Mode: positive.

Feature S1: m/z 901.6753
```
[415.320,100] = C27H43O3+
[416.324,32]
[397.311,28] = C27H41O2+
[157.089,14]
[398.309,10]
[175.151,6]
[241.194,5] = C18H25+
[341.281,4] = C24H37O+
[158.088,4]
[323.270,4]
[215.185,4]
[201.164,4]
[257.226,3]
[203.182,3]
[417.327,3]
[141.091,3]
```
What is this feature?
Best ion formula, uncertain: C54H93O10+. Class: Steroids and steroid derivatives. Retention 5.6 min.
Ranked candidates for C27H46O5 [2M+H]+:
  3alpha,7alpha,24-trihydroxy-5beta-cholestan-26-oic acid, CC(CCC(O)C(C)C(=O)O)C1CCC2C3C(O)CC4CC(O)CCC4(C)C3CCC12C 0.21
  CC(CCC(O)C(C)C(=O)O)C1CCC2C3CC(O)C4CC(O)CCC4(C)C3CCC12C 0.06
  3alpha,12alpha,24R-Trihydroxy-5beta-cholestan-26-oic acid, CC(CCC(O)C(C)C(=O)O)C1CCC2C3CCC4CC(O)CCC4(C)C3CC(O)C12C 0.06
  none of these 0.67

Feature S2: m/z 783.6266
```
[356.294,100] = C24H38NO+
[357.295,22]
[339.267,18]
[374.303,12] = C24H40NO2+
[340.270,5]
[321.256,5] = C24H33+
[375.312,4] = C21H43O5+
[175.147,4] = C13H19+
[201.163,4]
[215.179,4]
[180.140,4]
[161.133,3]
```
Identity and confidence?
Ion formula C48H83N2O6+; adduct and structure open. Retention 5.1 min.
Ranked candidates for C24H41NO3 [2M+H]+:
  CC(CCC(N)=O)C1CCC2C3CC(O)C4CC(O)CCC4(C)C3CCC12C (in silico) 0.17
  CC(CCC(N)=O)C1CCC2C3C(O)CC4CC(O)CCC4(C)C3CCC12C 0.14
  none of these 0.69

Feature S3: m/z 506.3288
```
[201.163,100] = C15H21+
[215.183,65] = C13H27S+
[126.021,48] = C2H8NO3S+
[161.133,43] = C12H17+
[506.329,40] = C29H48NO4S+ precursor
[175.149,35] = C13H19+
[250.112,35] = C10H20NO4S+
[381.314,35] = C27H41O+
[159.120,24] = C9H19S+
[95.087,23]
[189.164,21] = C14H21+
[203.180,20] = C15H23+
[147.117,20] = C11H15+
[208.067,19]
[216.186,18]
[149.136,18]
[109.101,18] = C8H13+
[187.151,17] = C11H23S+
[213.166,17] = C13H25S+
[105.073,16] = C5H13S+
[119.087,16]
[121.103,16]
[243.207,15]
[133.102,14] = C10H13+
[135.119,14]
[219.170,13]
[229.197,13]
[276.119,13]
[185.132,13] = C14H17+
[199.152,13] = C12H23S+
[245.194,12] = C14H29OS+
[382.312,12]
[145.103,12] = C8H17S+
[205.155,12]
[173.134,12] = C13H17+
[257.231,12] = C16H33S+
```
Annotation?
Ion formula C29H48NO4S+; adduct and structure open. Retention 5.4 min.

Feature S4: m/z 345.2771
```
[255.210,100] = C19H27+
[256.212,19]
[173.134,16]
[159.118,11] = C12H15+
[187.146,11] = C14H19+
[309.253,10]
[147.117,9] = C11H15+
[199.150,9] = C15H19+
[145.101,8] = C11H13+
[161.134,7] = C12H17+
[273.218,6]
[201.163,5] = C15H21+
[107.088,5]
[213.161,5]
[175.150,5]
[185.135,4]
[327.267,4]
[109.102,4]
[253.191,4]
[149.130,3]
[133.101,3]
[274.221,3]
```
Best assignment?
Ion formula C23H37O2+; adduct and structure open. Class: Steroids and steroid derivatives. Retention 5.5 min.
Ranked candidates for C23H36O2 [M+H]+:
  CC(=O)C(C)C1CCC2C3CC=C4CC(O)CCC4(C)C3CCC12C 0.39
  C=C=CC(O)C1CCC2C3CCC4CC(O)CCC4(C)C3CCC12C 0.04
  CC(=O)C(C)C1CCC2C3CCC4C(CCC5(O)CC45)C3CCC12C 0.04
  CC(C1CO1)C1CCC2C3CC=C4CC(O)CCC4(C)C3CCC12C 0.04
  none of these 0.49

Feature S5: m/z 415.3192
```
[147.118,100] = C11H15+
[159.118,81] = C12H15+
[397.310,69] = C27H41O2+
[185.134,63] = C14H17+
[187.147,61] = C14H19+
[227.180,60] = C17H23+
[145.102,60] = C11H13+
[161.132,57] = C12H17+
[289.214,53] = C19H29O2+
[201.162,53] = C15H21+
[199.150,43]
[213.160,43]
[133.101,40] = C10H13+
[303.236,37]
[241.188,37]
[255.208,36]
[215.178,36] = C16H23+
[121.105,34]
[175.147,33] = C13H19+
[151.115,29]
[157.102,29] = C12H13+
[119.086,28] = C9H11+
[231.171,28]
[105.072,27]
[173.134,26] = C13H17+
[183.118,25] = C14H15+
[143.085,24] = C11H11+
[171.118,24] = C13H15+
[109.102,23] = C8H13+
[214.169,23]
[149.138,23]
[398.299,22]
[107.085,21] = C8H11+
[249.187,20]
[227.141,18] = C16H19O+
[137.096,18] = C9H13O+
```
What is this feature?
Ion formula C27H43O3+; adduct and structure open. Retention 5.1 min.

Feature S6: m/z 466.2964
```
[126.022,100] = C2H8NO3S+
[341.284,53]
[201.166,52] = C12H25S+
[323.271,48] = C24H35+
[215.180,47] = C16H23+
[177.130,45] = C9H21OS+
[208.064,40] = C7H14NO4S+
[149.133,39] = C11H17+
[147.117,38] = C11H15+
[466.294,34] = C26H44NO4S+ precursor
[121.103,32]
[135.116,31] = C10H15+
[175.149,29] = C13H19+
[161.135,28] = C9H21S+
[119.088,26] = C6H15S+
[107.087,25] = C8H11+
[145.103,25] = C11H13+
[213.164,25] = C16H21+
[418.997,24]
[173.131,24] = C13H17+
[229.192,23]
[189.165,22]
[159.117,22] = C12H15+
[203.177,20] = C15H23+
[227.180,18] = C17H23+
[163.115,17] = C8H19OS+
[133.104,17] = C7H17S+
[109.102,17] = C8H13+
[199.148,16] = C15H19+
[163.149,15] = C12H19+
[231.172,15] = C16H23O+
[187.148,15] = C14H19+
[316.158,15] = C15H26NO4S+
[177.166,14]
[105.073,14] = C5H13S+
[302.138,14]
```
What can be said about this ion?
Ion formula C26H44NO4S+; adduct and structure open. Retention 5.3 min.

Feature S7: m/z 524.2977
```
[184.073,100] = C5H15NO4P+
[339.289,63] = C21H39O3+
[340.291,14]
[104.108,13] = C5H14NO+
[173.023,10]
[155.012,10]
[125.000,7] = C2H6O4P+
[352.280,7]
[98.986,6]
[185.075,6]
[522.354,5]
[265.253,5] = C18H33O+
[148.006,4]
```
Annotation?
[M+H]+ of LPS 18:1, C24H46NO9P. Retention 6.1 min.

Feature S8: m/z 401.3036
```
[177.126,100] = C12H17O+
[97.066,61] = C6H9O+
[187.148,55] = C14H19+
[147.117,44] = C11H15+
[189.164,37] = C14H21+
[145.101,36] = C11H13+
[383.295,31] = C26H39O2+
[365.283,30] = C26H37O+
[159.118,26] = C12H15+
[149.097,24] = C10H13O+
[215.143,23] = C15H19O+
[163.114,23]
[401.309,22] = C26H41O3+ precursor
[133.098,22]
[135.118,21] = C10H15+
[107.085,21] = C8H11+
[119.086,21] = C9H11+
[215.179,20] = C16H23+
[199.149,20] = C15H19+
[95.089,19]
[225.164,19] = C17H21+
[185.133,18] = C14H17+
[384.298,18]
[325.250,17] = C23H33O+
[175.147,17] = C13H19+
[123.080,17] = C8H11O+
[311.232,17]
[264.267,16]
[175.113,16] = C12H15O+
[149.133,16] = C11H17+
[173.140,15]
[150.094,15]
[211.151,15]
[213.168,14]
[366.282,14]
[189.135,13]
```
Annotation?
Ion formula C26H41O3+; adduct and structure open. Class: Steroids and steroid derivatives. Retention 6.2 min.

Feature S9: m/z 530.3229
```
[389.303,100] = C25H41O3+
[390.305,38]
[358.312,35] = C24H40NO+
[145.102,15] = C11H13+
[121.103,12]
[359.314,12]
[131.087,11]
[119.086,11] = C9H11+
[133.103,10]
[117.074,10]
[161.134,9]
[173.024,9]
[98.984,9] = H4O4P+
[201.166,9]
[203.181,8] = C15H23+
[216.062,8] = C5H15NO6P+
[155.013,8]
[147.120,7]
[315.275,7]
[107.085,7] = C8H11+
[95.088,6]
[217.193,6] = C16H25+
[175.145,5]
[142.030,5]
[145.082,5]
[105.070,5] = C8H9+
[159.107,5]
[358.270,5]
[185.130,5]
[124.013,5]
[122.107,5]
[199.151,5]
[184.077,4] = C12H10NO+
[479.313,4]
[316.278,4]
[143.082,4]
```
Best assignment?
Fragments are those of a lysophosphatidylethanolamine. Mass fits LPE 22:4, C27H48NO7P, as [M+H]+. Retention 6.1 min.

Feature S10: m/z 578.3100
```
[542.289,100]
[148.005,50]
[543.297,30]
[524.277,14]
[560.297,13] = C29H47NNaO6S+
[544.297,11]
[417.280,11]
[558.266,8]
[349.287,6]
[258.043,6] = C10H12NO5S+
[201.165,6]
[321.256,5]
[525.280,5]
[559.260,5]
[538.249,5]
[578.310,5] = C29H49NNaO7S+ precursor
[504.304,4]
[576.265,4]
[561.303,3]
[418.277,3]
```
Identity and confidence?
Ion formula C29H49NNaO7S+; adduct and structure open. Retention 4.9 min.

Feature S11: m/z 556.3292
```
[236.059,100] = C8H14NO5S+
[502.296,82] = C29H44NO4S+
[321.258,81] = C21H37S+
[126.023,71] = C2H8NO3S+
[201.162,55] = C15H21+
[161.134,49] = C12H17+
[215.179,49] = C16H23+
[503.298,36]
[520.306,34] = C29H46NO5S+
[349.292,32]
[149.134,30]
[395.294,29]
[253.195,27] = C19H25+
[264.091,27] = C10H18NO5S+
[521.310,25]
[187.150,24]
[377.278,23]
[340.152,22]
[554.249,22]
[189.162,21] = C14H21+
[322.261,21]
[213.168,21] = C13H25S+
[203.183,21] = C12H27S+
[211.152,19] = C13H23S+
[199.153,19] = C12H23S+
[339.270,18]
[255.212,18]
[537.242,18]
[159.110,17]
[297.258,17] = C22H33+
[522.320,16]
[147.118,16] = C11H15+
[239.170,15]
[175.151,15] = C10H23S+
[319.247,14]
[241.193,14] = C18H25+
```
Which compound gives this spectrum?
Ion formula C29H50NO7S+; adduct and structure open. Retention 5.2 min.

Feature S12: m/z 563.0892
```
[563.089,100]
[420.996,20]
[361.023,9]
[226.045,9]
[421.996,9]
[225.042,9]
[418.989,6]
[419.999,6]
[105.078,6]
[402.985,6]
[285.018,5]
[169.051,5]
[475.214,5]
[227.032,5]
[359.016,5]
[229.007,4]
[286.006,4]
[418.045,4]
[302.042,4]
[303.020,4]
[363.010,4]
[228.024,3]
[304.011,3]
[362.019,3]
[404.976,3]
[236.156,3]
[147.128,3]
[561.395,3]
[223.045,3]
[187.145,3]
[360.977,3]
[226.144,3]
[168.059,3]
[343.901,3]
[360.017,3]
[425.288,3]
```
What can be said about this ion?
Unknown. Retention 6.1 min.

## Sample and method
Source given for the study: animalia
Acquired on: maXis
Preparation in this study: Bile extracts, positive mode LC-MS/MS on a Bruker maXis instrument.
Method: positive mode LC-MS/MS, maXis
Material: bile
Title: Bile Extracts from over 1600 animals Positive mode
